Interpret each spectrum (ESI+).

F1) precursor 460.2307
# INTENSE (>33%)
104.1070 [C5H14NO+],184.0733 [C5H15NO4P+]
# MODERATE (8-33%)
86.0966 [C5H12N+],426.2259
# FAINT (<8%)
111.9773,195.0092,217.1199,299.1119,316.8967,394.1973 [C17H33NO7P+ (CH6O3 lost)],427.2272
Ion formula C18H39NO10P+; adduct and structure open. Another ion of the same compound would help confirm this. Observed at 5.6 min.

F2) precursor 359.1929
# INTENSE (>33%)
189.0869 [C7H13N2O4+]
# MODERATE (8-33%)
86.0601 [C4H8NO+],190.0901,256.9491
# FAINT (<8%)
143.1177 [C7H15N2O+],163.0762,230.1703,237.9393,336.9138
C15H27N4O6+; most likely C15H26N4O6 as [M+H]+. No structure assigned. Class: Carboxylic acids and derivatives. Observed at 5.6 min.
Structure candidates for C15H26N4O6 [M+H]+, most likely first: CC(C)CC(NC(=O)CN)C(=O)N1CC(O)CC1C(=O)NCC(=O)O (in silico): 10%; CCC(C)C(NC(=O)CN)C(=O)N1CC(O)CC1C(=O)NCC(=O)O (in silico): 4%; other: 86%

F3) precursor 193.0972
# INTENSE (>33%)
135.0441 [C8H7O2+ (C2H6N2 lost)],193.0973 [C10H13N2O2+ (precursor)]
# MODERATE (8-33%)
130.0166,147.0916 [C9H11N2+ (CH2O2 lost)]
# FAINT (<8%)
102.0220,107.0494 [C7H7O+ (C3H6N2O lost)],112.0065,128.0193,129.0203,147.0308,148.0266,148.0957
Ion formula C10H13N2O2+; adduct and structure open. Observed at 5.6 min.

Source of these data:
Species: Homo sapiens
Mass spectrometer: Q Exactive
Preparation in this study: Methanol sputum extracts re-extracted with water/methanol 4:1, centrifuged; Vanquish UHPLC, Kinetex HILIC column, Q Exactive, positive mode, DDA MS/MS.
Clinical group: cystic fibrosis
Extract: methanol, then water/methanol 4:1
Treatment: tobramycin
Method: HILIC positive DDA Q Exactive
Aspergillus reads: absent
Material: sputum
Dataset: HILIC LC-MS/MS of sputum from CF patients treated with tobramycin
